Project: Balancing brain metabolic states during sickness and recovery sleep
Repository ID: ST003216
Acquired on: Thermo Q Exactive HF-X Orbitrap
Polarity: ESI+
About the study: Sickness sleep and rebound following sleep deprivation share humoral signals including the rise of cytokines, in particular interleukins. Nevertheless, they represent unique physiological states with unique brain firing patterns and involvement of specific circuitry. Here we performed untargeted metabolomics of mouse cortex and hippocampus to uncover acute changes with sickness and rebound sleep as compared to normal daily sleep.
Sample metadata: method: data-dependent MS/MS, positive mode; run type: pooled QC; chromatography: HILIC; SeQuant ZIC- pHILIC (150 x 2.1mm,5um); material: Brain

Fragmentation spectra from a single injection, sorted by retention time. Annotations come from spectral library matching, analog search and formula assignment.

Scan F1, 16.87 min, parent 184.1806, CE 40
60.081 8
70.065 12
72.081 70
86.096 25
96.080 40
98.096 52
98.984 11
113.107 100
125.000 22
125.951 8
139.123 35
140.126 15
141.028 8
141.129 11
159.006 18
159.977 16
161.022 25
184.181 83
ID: Ion formula C10H22N3+; adduct and structure open. Estimated probability 0.99.
Chance of each structure for C10H21N3 [M+H]+: N'-(3,4,5,6-tetrahydro-2H-azepin-7-yl)butane-1,4-diamine, NCCCCNC1=NCCCCC1, p=12% | something else, p=88%
Peak formulas, by exact mass: 60.081 C3H10N+ (C7H12N2 lost) | 70.065 C4H8N+ (C6H14N2 lost) | 72.081 C4H10N+ (C6H12N2 lost) | 86.096 C5H12N+ (C5H10N2 lost) | 96.080 C6H10N+ (C4H12N2 lost) | 98.096 C6H12N+ (C4H10N2 lost) | 113.107 C6H13N2+ (C4H9N lost) | 139.123 C8H15N2+ (C2H7N lost) | 184.181 precursor

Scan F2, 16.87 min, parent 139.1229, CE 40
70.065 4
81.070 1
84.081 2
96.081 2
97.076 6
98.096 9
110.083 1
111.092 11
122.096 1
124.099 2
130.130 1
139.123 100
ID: Ion formula C8H15N2+; adduct and structure open. Estimated probability 0.98.
Peak formulas, by exact mass: 70.065 C4H8N+ (C4H7N lost) | 81.070 C6H9+ (C2H6N2 lost) | 84.081 C5H10N+ (C3H5N lost) | 96.081 C6H10N+ (C2H5N lost) | 97.076 C5H9N2+ (C3H6 lost) | 98.096 C6H12N+ (C2H3N lost) | 111.092 C6H11N2+ (C2H4 lost) | 122.096 C8H12N+ (NH3 lost) | 139.123 precursor

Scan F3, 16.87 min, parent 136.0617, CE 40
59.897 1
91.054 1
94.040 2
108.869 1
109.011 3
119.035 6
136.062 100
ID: Ion formula C5H6N5+; adduct and structure open. Class: Imidazopyrimidines. Estimated probability 1.00.
Peak formulas, by exact mass: 94.040 C4H4N3+ (CH2N2 lost) | 119.035 C5H3N4+ (NH3 lost) | 136.062 precursor

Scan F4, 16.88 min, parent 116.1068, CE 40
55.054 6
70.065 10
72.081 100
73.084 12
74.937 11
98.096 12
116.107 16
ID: Ion formula C6H14NO+; adduct and structure open. Estimated probability 1.00.
Peak formulas, by exact mass: 55.054 C4H7+ (C2H7NO lost) | 70.065 C4H8N+ (C2H6O lost) | 72.081 C4H10N+ (C2H4O lost) | 98.096 C6H12N+ (H2O lost) | 116.107 precursor

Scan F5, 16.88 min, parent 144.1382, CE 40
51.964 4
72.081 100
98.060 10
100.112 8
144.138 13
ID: Ion formula C8H18NO+; adduct and structure open. Estimated probability 1.00.
Peak formulas, by exact mass: 72.081 C4H10N+ (C4H8O lost) | 100.112 C6H14N+ (C2H4O lost) | 144.138 precursor

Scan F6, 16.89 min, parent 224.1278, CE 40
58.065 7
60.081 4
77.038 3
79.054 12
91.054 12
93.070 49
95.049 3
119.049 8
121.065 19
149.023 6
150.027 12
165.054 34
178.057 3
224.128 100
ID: Ion formula C12H18NO3+; adduct and structure open. Estimated probability 1.00.
Chance of each structure for C12H18NO3 [M]+: tyrosine betaine, C[N+](C)(C)C(Cc1ccc(O)cc1)C(=O)O, p=10% | C[N+](C)(C)CC(OC(=O)O)c1ccccc1 (in silico), p=5% | something else, p=85%
Peak formulas, by exact mass: 58.065 C3H8N+ (C9H10O3 lost) | 60.081 C3H10N+ (C9H8O3 lost) | 77.038 C6H5+ (C6H13NO3 lost) | 79.054 C6H7+ (C6H11NO3 lost) | 91.054 C7H7+ (C5H11NO3 lost) | 93.070 C7H9+ (C5H9NO3 lost) | 95.049 C6H7O+ (C6H11NO2 lost) | 119.049 C8H7O+ (C4H11NO2 lost) | 121.065 C8H9O+ (C4H9NO2 lost) | 165.054 C9H9O3+ (C3H9N lost) | 224.128 precursor

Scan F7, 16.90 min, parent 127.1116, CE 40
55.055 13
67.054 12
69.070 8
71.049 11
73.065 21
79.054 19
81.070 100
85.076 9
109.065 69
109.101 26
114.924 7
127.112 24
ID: C8H15O+; most likely C8H14O as [M+H]+. No structure assigned. Estimated probability 0.92.
Peak formulas, by exact mass: 55.055 C4H7+ (C4H8O lost) | 67.054 C5H7+ (C3H8O lost) | 69.070 C5H9+ (C3H6O lost) | 71.049 C4H7O+ (C4H8 lost) | 73.065 C4H9O+ (C4H6 lost) | 79.054 C6H7+ (C2H8O lost) | 81.070 C6H9+ (C2H6O lost) | 109.101 C8H13+ (H2O lost) | 127.112 precursor

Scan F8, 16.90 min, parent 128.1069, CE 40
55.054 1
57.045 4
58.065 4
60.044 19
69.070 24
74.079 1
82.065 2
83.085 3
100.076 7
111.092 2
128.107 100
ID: Ion formula C7H14NO+; adduct and structure open. Estimated probability 1.00.
Chance of each structure for C7H13NO [M+H]+: N-cyclopentylacetamide, CC(=O)NC1CCCC1, p=17% | 2,4,4-trimethyl-5,6-dihydro-1,3-oxazine, CC1=NC(C)(C)CCO1, p=4% | something else, p=79%
Peak formulas, by exact mass: 55.054 C4H7+ (C3H7NO lost) | 58.065 C3H8N+ (C4H6O lost) | 60.044 C2H6NO+ (C5H8 lost) | 69.070 C5H9+ (C2H5NO lost) | 82.065 C5H8N+ (C2H6O lost) | 83.085 C6H11+ (CH3NO lost) | 100.076 C5H10NO+ (C2H4 lost) | 128.107 precursor

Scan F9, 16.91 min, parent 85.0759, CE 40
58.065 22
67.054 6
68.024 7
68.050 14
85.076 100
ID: C4H9N2+; most likely C4H8N2 as [M+H]+. No structure assigned. Estimated probability 0.97.
Peak formulas, by exact mass: 58.065 C3H8N+ (HCN lost) | 68.050 C4H6N+ (NH3 lost) | 85.076 precursor

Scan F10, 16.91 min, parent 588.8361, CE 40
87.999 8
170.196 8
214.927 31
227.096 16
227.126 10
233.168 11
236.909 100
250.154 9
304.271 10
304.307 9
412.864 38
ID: No annotation.

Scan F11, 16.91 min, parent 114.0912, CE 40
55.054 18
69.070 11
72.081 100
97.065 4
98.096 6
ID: Ion formula C6H12NO+; adduct and structure open. Estimated probability 0.99.
Peak formulas, by exact mass: 55.054 C4H7+ (C2H5NO lost) | 69.070 C5H9+ (CH3NO lost) | 72.081 C4H10N+ (C2H2O lost) | 97.065 C6H9O+ (NH3 lost)

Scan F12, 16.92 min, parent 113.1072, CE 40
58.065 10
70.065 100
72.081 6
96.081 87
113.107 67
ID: Ion formula C6H13N2+; adduct and structure open. Estimated probability 1.00.
Peak formulas, by exact mass: 58.065 C3H8N+ (C3H5N lost) | 70.065 C4H8N+ (C2H5N lost) | 72.081 C4H10N+ (C2H3N lost) | 96.081 C6H10N+ (NH3 lost) | 113.107 precursor

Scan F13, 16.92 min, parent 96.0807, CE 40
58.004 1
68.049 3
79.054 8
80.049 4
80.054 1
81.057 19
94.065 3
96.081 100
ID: C6H10N+; most likely C6H9N as [M+H]+. No structure assigned. Estimated probability 0.94.
Chance of each structure for C6H9N [M+H]+: 2,5-Dimethyl-1H-pyrrole, Cc1ccc(C)[nH]1, p=15% | 2,4-dimethyl-1H-pyrrole, Cc1c[nH]c(C)c1, p=6% | 2,3-dimethyl-1H-pyrrole, Cc1cc[nH]c1C, p=5% | 3,4-dimethyl-1H-pyrrole, Cc1c[nH]cc1C, p=3% | something else, p=71%
Peak formulas, by exact mass: 68.049 C4H6N+ (C2H4 lost) | 79.054 C6H7+ (NH3 lost) | 80.049 C5H6N+ (CH4 lost) | 96.081 precursor

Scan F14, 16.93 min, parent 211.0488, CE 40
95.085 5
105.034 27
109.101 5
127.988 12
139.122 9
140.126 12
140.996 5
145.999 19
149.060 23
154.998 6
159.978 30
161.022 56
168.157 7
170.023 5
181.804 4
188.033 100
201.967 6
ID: Unassigned.

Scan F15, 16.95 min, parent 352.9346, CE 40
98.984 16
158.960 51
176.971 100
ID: Not annotated.

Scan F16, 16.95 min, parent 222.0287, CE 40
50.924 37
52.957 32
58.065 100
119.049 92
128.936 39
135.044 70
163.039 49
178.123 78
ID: Not annotated.

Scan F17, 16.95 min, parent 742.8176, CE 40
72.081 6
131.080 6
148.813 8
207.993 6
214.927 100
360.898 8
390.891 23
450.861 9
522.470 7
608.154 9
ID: Unassigned.

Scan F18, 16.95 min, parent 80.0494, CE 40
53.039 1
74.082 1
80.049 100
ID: Ion formula C5H6N+; adduct and structure open. Another ion of the same compound would help confirm this. Estimated probability 0.98.
Peak formulas, by exact mass: 53.039 C4H5+ (HCN lost) | 80.049 precursor

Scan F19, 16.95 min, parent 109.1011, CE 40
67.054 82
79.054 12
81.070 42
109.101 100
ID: Ion formula C8H13+; adduct and structure open. Estimated probability 1.00.
Peak formulas, by exact mass: 67.054 C5H7+ (C3H6 lost) | 79.054 C6H7+ (C2H6 lost) | 81.070 C6H9+ (C2H4 lost) | 109.101 precursor

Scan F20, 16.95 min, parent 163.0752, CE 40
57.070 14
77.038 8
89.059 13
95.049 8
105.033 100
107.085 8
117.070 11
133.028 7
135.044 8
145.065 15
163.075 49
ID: Ion formula C10H11O2+; adduct and structure open. Estimated probability 1.00.
Chance of each structure for C10H10O2 [M+H]+: Benzoylacetone, CC(=O)CC(=O)c1ccccc1, p=18% | something else, p=82%
Peak formulas, by exact mass: 77.038 C6H5+ (C4H6O2 lost) | 95.049 C6H7O+ (C4H4O lost) | 105.033 C7H5O+ (C3H6O lost) | 107.085 C8H11+ (C2O2 lost) | 117.070 C9H9+ (CH2O2 lost) | 133.028 C8H5O2+ (C2H6 lost) | 135.044 C8H7O2+ (C2H4 lost) | 145.065 C10H9O+ (H2O lost) | 163.075 precursor

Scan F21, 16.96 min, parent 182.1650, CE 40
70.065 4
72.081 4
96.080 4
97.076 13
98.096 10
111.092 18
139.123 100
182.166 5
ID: C10H20N3+; most likely C10H19N3 as [M+H]+. No structure assigned. Estimated probability 0.82.
Peak formulas, by exact mass: 70.065 C4H8N+ (C6H12N2 lost) | 72.081 C4H10N+ (C6H10N2 lost) | 96.080 C6H10N+ (C4H10N2 lost) | 97.076 C5H9N2+ (C5H11N lost) | 98.096 C6H12N+ (C4H8N2 lost) | 111.092 C6H11N2+ (C4H9N lost) | 139.123 C8H15N2+ (C2H5N lost) | 182.166 precursor

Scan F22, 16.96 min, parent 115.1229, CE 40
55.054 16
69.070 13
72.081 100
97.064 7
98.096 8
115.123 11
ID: Ion formula C6H15N2+; adduct and structure open. Estimated probability 1.00.
Peak formulas, by exact mass: 55.054 C4H7+ (C2H8N2 lost) | 69.070 C5H9+ (CH6N2 lost) | 72.081 C4H10N+ (C2H5N lost) | 98.096 C6H12N+ (NH3 lost) | 115.123 precursor

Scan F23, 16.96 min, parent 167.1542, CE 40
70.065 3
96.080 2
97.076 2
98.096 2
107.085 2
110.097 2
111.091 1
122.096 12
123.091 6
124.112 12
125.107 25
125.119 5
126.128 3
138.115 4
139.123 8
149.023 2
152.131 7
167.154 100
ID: Ion formula C10H19N2+; adduct and structure open. Estimated probability 1.00.
Peak formulas, by exact mass: 70.065 C4H8N+ (C6H11N lost) | 96.080 C6H10N+ (C4H9N lost) | 97.076 C5H9N2+ (C5H10 lost) | 98.096 C6H12N+ (C4H7N lost) | 107.085 C8H11+ (C2H8N2 lost) | 110.097 C7H12N+ (C3H7N lost) | 111.091 C6H11N2+ (C4H8 lost) | 122.096 C8H12N+ (C2H7N lost) | 123.091 C7H11N2+ (C3H8 lost) | 124.112 C8H14N+ (C2H5N lost) | 125.107 C7H13N2+ (C3H6 lost) | 126.128 C8H16N+ (C2H3N lost) | 139.123 C8H15N2+ (C2H4 lost) | 167.154 precursor

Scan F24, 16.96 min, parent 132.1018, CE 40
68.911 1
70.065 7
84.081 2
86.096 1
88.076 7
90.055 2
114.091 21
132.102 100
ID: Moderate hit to 4-(2-Hydroxyethyl)morpholine, C1CN(CCO)CCO1; C6H13NO2 as [M+H]+. The formula is firmer than the structure.
Peak formulas, by exact mass: 70.065 C4H8N+ (C2H6O2 lost) | 84.081 C5H10N+ (CH4O2 lost) | 86.096 C5H12N+ (CH2O2 lost) | 88.076 C4H10NO+ (C2H4O lost) | 114.091 C6H12NO+ (H2O lost) | 132.102 precursor

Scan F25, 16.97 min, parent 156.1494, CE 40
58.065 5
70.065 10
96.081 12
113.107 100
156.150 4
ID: C8H18N3+; most likely C8H17N3 as [M+H]+. No structure assigned. Estimated probability 0.89.
Chance of each structure for C8H17N3 [M+H]+: 1-[2-(aziridin-1-yl)ethyl]piperazine, C1CN(CCN2CC2)CCN1, p=10% | something else, p=90%
Peak formulas, by exact mass: 58.065 C3H8N+ (C5H10N2 lost) | 70.065 C4H8N+ (C4H10N2 lost) | 96.081 C6H10N+ (C2H8N2 lost) | 113.107 C6H13N2+ (C2H5N lost) | 156.150 precursor

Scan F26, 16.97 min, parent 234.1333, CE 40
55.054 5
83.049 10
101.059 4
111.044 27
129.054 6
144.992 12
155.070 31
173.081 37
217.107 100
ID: Ion formula C10H20NO5+; adduct and structure open. Estimated probability 1.00.
Peak formulas, by exact mass: 55.054 C4H7+ (C6H13NO5 lost) | 83.049 C5H7O+ (C5H13NO4 lost) | 101.059 C5H9O2+ (C5H11NO3 lost) | 111.044 C6H7O2+ (C4H13NO3 lost) | 129.054 C6H9O3+ (C4H11NO2 lost) | 155.070 C8H11O3+ (C2H9NO2 lost) | 173.081 C8H13O4+ (C2H7NO lost) | 217.107 C10H17O5+ (NH3 lost)

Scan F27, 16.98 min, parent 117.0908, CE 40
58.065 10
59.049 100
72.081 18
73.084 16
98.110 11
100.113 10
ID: Ion formula C6H13O2+; adduct and structure open. Estimated probability 0.99.
Peak formulas, by exact mass: 59.049 C3H7O+ (C3H6O lost)

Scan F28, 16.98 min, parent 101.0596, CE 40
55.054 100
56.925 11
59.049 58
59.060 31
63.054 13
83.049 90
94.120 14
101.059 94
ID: C5H9O2+; most likely C5H8O2 as [M+H]+. No structure assigned. Class: Lactones. Estimated probability 0.98.
Chance of each structure for C5H8O2 [M+H]+: Gamma-Valerolactone, CC1CCC(=O)O1, p=27% | 4-ethyloxetan-2-one, CCC1CC(=O)O1, p=4% | 5-valerolactone, O=C1CCCCO1, p=4% | pent-2-enoic acid, CCC=CC(=O)O, p=4% | something else, p=61%
Peak formulas, by exact mass: 55.054 C4H7+ (CH2O2 lost) | 59.049 C3H7O+ (C2H2O lost) | 83.049 C5H7O+ (H2O lost) | 101.059 precursor

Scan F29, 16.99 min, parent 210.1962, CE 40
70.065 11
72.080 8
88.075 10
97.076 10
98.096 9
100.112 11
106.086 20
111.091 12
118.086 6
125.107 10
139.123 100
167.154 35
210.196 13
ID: Ion formula C12H24N3+; adduct and structure open. Estimated probability 0.97.
Peak formulas, by exact mass: 70.065 C4H8N+ (C8H16N2 lost) | 72.080 C4H10N+ (C8H14N2 lost) | 97.076 C5H9N2+ (C7H15N lost) | 98.096 C6H12N+ (C6H12N2 lost) | 100.112 C6H14N+ (C6H10N2 lost) | 111.091 C6H11N2+ (C6H13N lost) | 125.107 C7H13N2+ (C5H11N lost) | 139.123 C8H15N2+ (C4H9N lost) | 167.154 C10H19N2+ (C2H5N lost) | 210.196 precursor
